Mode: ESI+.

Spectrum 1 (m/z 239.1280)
strong (>30%): 221.1177 [C13H17O3+ (loss of H2O)] 193.1228 [C12H17O2+ (loss of CH2O2)] 175.1123 [C12H15O+ (loss of CH2O2 + H2O)] 203.1072 [C13H15O2+ (loss of 2 H2O)] 179.1071 [C11H15O2+ (loss of C2H4O2)] 239.1279 [precursor] 121.1017
medium (5-30%): 123.0809 [C8H11O+] 161.0965 [C11H13O+ (loss of C2H6O3)] 157.1016 133.1016 147.1171 [C11H15+ (loss of C2H4O4)] 163.0758 181.0864 95.0862 [C7H11+] 177.1278 119.0860 135.0808 221.1501 107.0861 109.1018 [C8H13+] 175.1477
Identity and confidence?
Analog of Hydroxyphenyllactic acid (O=C(O)C(O)Cc1ccc(O)cc1); mass difference +56.0626, +C4H8. Formula C13H18O4, [M+H]+. The formula is firmer than the structure. RT 756 s.

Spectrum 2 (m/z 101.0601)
strong (>30%): 55.0552 [C4H7+ (loss of CH2O2)] 83.0499 [C5H7O+ (loss of H2O)] 101.0603 [precursor]
medium (5-30%): 59.0501 [C3H7O+ (loss of C2H2O)] 59.0613
weak (<5%): 53.0395 55.0186 60.0453
Best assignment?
Composition C5H9O2+; not identified further. Likely class: Lactones. May be an in-source fragment. Estimated probability 1.00. RT 758 s.

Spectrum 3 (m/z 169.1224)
strong (>30%): 109.0653 [C7H9O+ (loss of C3H8O)] 81.0707 [C6H9+ (loss of C4H8O2)] 123.1173 [C9H15+ (loss of CH2O2)]
medium (5-30%): 123.0809 [C8H11O+ (loss of C2H6O)] 107.0861 [C8H11+ (loss of C2H6O2)] 109.1016 [C8H13+ (loss of C2H4O2)] 93.0705 [C7H9+ (loss of C3H8O2)] 67.0551 [C5H7+] 111.0446 [C6H7O2+ (loss of C4H10)] 151.1121 [C10H15O+ (loss of H2O)] 133.1015 [C10H13+ (loss of 2 H2O)] 127.0758 [C7H11O2+ (loss of C3H6)] 69.0708 [C5H9+] 95.0861 [C7H11+ (loss of C3H6O2)] 169.1227 [precursor]
weak (<5%): 79.0551 [C6H7+ (loss of C4H10O2)] 71.0500 [C4H7O+ (loss of C6H10O)] 105.0704 111.0808 141.0915 91.0549 113.0602
Identity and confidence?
Composition C10H17O2+; not identified further. Estimated probability 1.00. RT 756 s.

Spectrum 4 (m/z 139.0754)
strong (>30%): 139.0757 [precursor] 93.0705 [C7H9+ (loss of CH2O2)] 121.1016 97.0654 [C6H9O+ (loss of C2H2O)] 95.0861 [C7H11+ (loss of CO2)]
medium (5-30%): 95.0498 [C6H7O+ (loss of C2H4O)] 83.0499 [C5H7O+ (loss of C3H4O)] 121.0652 [C8H9O+ (loss of H2O)] 69.0707 [C5H9+ (loss of C3H2O2)] 81.0706 [C6H9+ (loss of C2H2O2)] 121.0291 79.0550 [C6H7+ (loss of C2H4O2)] 111.0810 [C7H11O+ (loss of CO)] 91.0548 [C7H7+ (loss of CH4O2)] 55.0552 [C4H7+ (loss of C4H4O2)] 83.0862 [C6H11+ (loss of C2O2)] 111.0444 [C6H7O2+ (loss of C2H4)] 67.0551 [C5H7+ (loss of C3H4O2)] 69.0343 [C4H5O+ (loss of C4H6O)] 121.0400 116.9723 84.9604
Best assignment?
Ion C8H11O2+, likely [M+H]+ of C8H10O2; structure open. Estimated probability 0.96. RT 756 s.

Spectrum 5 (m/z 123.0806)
strong (>30%): 123.0809 [precursor] 81.0706 [C6H9+ (loss of C2H2O)]
medium (5-30%): 67.0551 [C5H7+ (loss of C3H4O)] 95.0861 [C7H11+ (loss of CO)] 79.0550 [C6H7+ (loss of C2H4O)] 95.0498 [C6H7O+ (loss of C2H4)]
weak (<5%): 57.0707 [C4H9+ (loss of C4H2O)] 55.0551 [C4H7+ (loss of C4H4O)] 105.0340 93.0705 79.0185
Annotation?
Composition C8H11O+; not identified further. Estimated probability 1.00. RT 757 s.

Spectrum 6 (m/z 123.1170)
strong (>30%): 81.0706 [C6H9+ (loss of C3H6)] 123.1172 [precursor] 67.0551 [C5H7+ (loss of C4H8)] 79.0550 [C6H7+ (loss of C3H8)]
medium (5-30%): 95.0862 [C7H11+ (loss of C2H4)] 95.0498
weak (<5%): 55.0551 [C4H7+ (loss of C5H8)] 105.0341 105.0704 79.0185 93.0705 57.0710
Best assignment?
Composition C9H15+; not identified further. Estimated probability 1.00. RT 757 s.

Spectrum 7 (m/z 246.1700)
strong (>30%): 229.1437 [C12H21O4+ (loss of NH3)] 147.1171 [C11H15+ (loss of CH9NO4)]
medium (5-30%): 165.1278 [C11H17O+ (loss of CH7NO3)] 211.1333 [C12H19O3+ (loss of H2O + NH3)] 175.1122 [C12H15O+ (loss of H9NO3)] 123.1173 [C9H15+] 193.1229 [C12H17O2+ (loss of 2 H2O + NH3)] 81.0706 [C6H9+]
weak (<5%): 105.0704 157.1016 230.1473 121.1016 109.0654 119.0860 91.0549
What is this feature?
Composition C12H24NO4+; not identified further. Likely class: Fatty Acyls. Estimated probability 1.00. RT 757 s.

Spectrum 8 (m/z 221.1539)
strong (>30%): 161.0965 [C11H13O+ (loss of C3H8O)] 221.1536 [precursor] 161.1328 [C12H17+ (loss of C2H4O2)] 119.0859 [C9H11+] 175.1483 [C13H19+ (loss of CH2O2)] 203.1435 [C14H19O+ (loss of H2O)] 193.1591 [C13H21O+ (loss of CO)] 133.1013 [C10H13+ (loss of C4H8O2)] 121.1017 [C9H13+] 175.1124 [C12H15O+ (loss of C2H6O)] 137.0966 [C9H13O+ (loss of C5H8O)] 179.1070 [C11H15O2+ (loss of C3H6)] 105.0704 [C8H9+] 203.1070 111.0811 [C7H11O+] 107.0863 [C8H11+] 95.0863 [C7H11+] 165.0912 [C10H13O2+ (loss of C4H8)] 57.0710 [C4H9+] 147.1168 [C11H15+ (loss of C3H6O2)] 123.0810 [C8H11O+ (loss of C6H10O)] 121.0654 [C8H9O+]
Which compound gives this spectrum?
Composition C14H21O2+; not identified further. Estimated probability 1.00. RT 759 s.

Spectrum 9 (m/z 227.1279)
strong (>30%): 123.0809 [C8H11O+] 169.0864 [C9H13O3+ (loss of C3H6O)] 121.1016 [C9H13+] 109.0652 [C7H9O+] 163.1119 [C11H15O+ (loss of CH2O2 + H2O)] 191.1070 [C12H15O2+ (loss of 2 H2O)] 113.0602 [C6H9O2+] 167.1070 [C10H15O2+ (loss of C2H4O2)] 209.1178 [C12H17O3+ (loss of H2O)]
medium (5-30%): 181.1222 [C11H17O2+ (loss of CH2O2)] 149.0965 [C10H13O+ (loss of C2H6O3)] 111.0808 [C7H11O+] 209.1537 95.0863 [C7H11+] 81.0706 [C6H9+] 85.0654 [C5H9O+] 107.0861 [C8H11+] 109.1018 [C8H13+] 111.0446 [C6H7O2+] 151.0756 [C9H11O2+ (loss of C3H8O2)] 135.1169 [C10H15+ (loss of C2H4O4)] 135.0807 [C9H11O+ (loss of C3H8O3)]
What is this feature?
Ion C12H19O4+, likely [M+H]+ of C12H18O4; structure open. Estimated probability 0.82. RT 758 s.

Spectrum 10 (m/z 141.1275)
strong (>30%): 141.1276 [precursor] 95.0862 [C7H11+ (loss of C2H6O)] 99.0811 [C6H11O+ (loss of C3H6)] 71.0863 [C5H11+ (loss of C4H6O)] 81.0706 [C6H9+ (loss of C3H8O)] 71.0500 [C4H7O+ (loss of C5H10)]
medium (5-30%): 67.0552 [C5H7+ (loss of C4H10O)] 123.0808 85.0291 123.1170 [C9H15+ (loss of H2O)] 83.0863 [C6H11+ (loss of C3H6O)] 95.0499 97.0656 [C6H9O+ (loss of C3H8)] 55.0552 [C4H7+ (loss of C5H10O)] 57.0344 [C3H5O+ (loss of C6H12)] 85.0658 [C5H9O+ (loss of C4H8)] 79.0550 [C6H7+ (loss of C3H10O)] 57.0707 [C4H9+ (loss of C5H8O)] 99.0444 81.0343
weak (<5%): 69.0706 [C5H9+ (loss of C4H8O)] 83.0500 [C5H7O+ (loss of C4H10)]
What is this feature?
Ion C9H17O+, likely [M+H]+ of C9H16O; structure open. Estimated probability 0.94. RT 759 s.

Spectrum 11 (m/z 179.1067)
strong (>30%): 179.1070 [precursor] 137.0964 [C9H13O+ (loss of C2H2O)] 161.0965 [C11H13O+ (loss of H2O)] 133.1016 [C10H13+ (loss of CH2O2)] 119.0860 [C9H11+ (loss of C2H4O2)]
medium (5-30%): 107.0497 [C7H7O+ (loss of C4H8O)] 137.0602 [C8H9O2+ (loss of C3H6)] 121.1017 [C9H13+ (loss of C2H2O2)] 105.0704 [C8H9+ (loss of C3H6O2)] 161.0600 109.1018 [C8H13+ (loss of C3H2O2)] 152.1075 121.0654 [C8H9O+ (loss of C3H6O)] 161.1328 59.0500 [C3H7O+] 95.0858 [C7H11+ (loss of C4H4O2)] 91.0551 [C7H7+ (loss of C4H8O2)] 81.0708 [C6H9+ (loss of C5H6O2)] 123.1173 [C9H15+ (loss of C2O2)] 93.0704 [C7H9+ (loss of C4H6O2)] 57.0707 [C4H9+] 107.0860 [C8H11+ (loss of C3H4O2)]
Identity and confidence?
Composition C11H15O2+; not identified further. Estimated probability 1.00. RT 756 s.

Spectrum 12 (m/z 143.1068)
strong (>30%): 97.1018 [C7H13+ (loss of CH2O2)] 85.0655 [C5H9O+ (loss of C3H6O)] 83.0863 [C6H11+ (loss of C2H4O2)] 71.0500 [C4H7O+ (loss of C4H8O)] 125.0965 [C8H13O+ (loss of H2O)] 107.0861 [C8H11+ (loss of 2 H2O)] 55.0552 [C4H7+ (loss of C4H8O2)] 69.0708 [C5H9+ (loss of C3H6O2)]
medium (5-30%): 143.1070 [precursor] 57.0709 [C4H9+ (loss of C4H6O2)] 97.0654 [C6H9O+ (loss of C2H6O)] 69.0344 [C4H5O+ (loss of C4H10O)] 83.0499 [C5H7O+ (loss of C3H8O)] 73.0657 [C4H9O+ (loss of C4H6O)] 81.0706 [C6H9+ (loss of C2H6O2)] 67.0551 [C5H7+ (loss of C3H8O2)] 79.0550 [C6H7+ (loss of C2H8O2)] 125.0708 125.0609 59.0501 [C3H7O+ (loss of C5H8O)] 55.0190 [C3H3O+ (loss of C5H12O)] 84.9608
What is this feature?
Ion C8H15O2+, likely [M+H]+ of C8H14O2; structure open. Estimated probability 0.82. RT 758 s.

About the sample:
Sample origin: Mus musculus
MS platform: Q-Exactive
Study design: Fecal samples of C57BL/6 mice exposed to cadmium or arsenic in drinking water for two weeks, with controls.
This injection: time: 2 weeks exposure; medium: drinking water; material: feces; method: nanoLC Q-Exactive positive DDA; strain: C57BL/6
Study: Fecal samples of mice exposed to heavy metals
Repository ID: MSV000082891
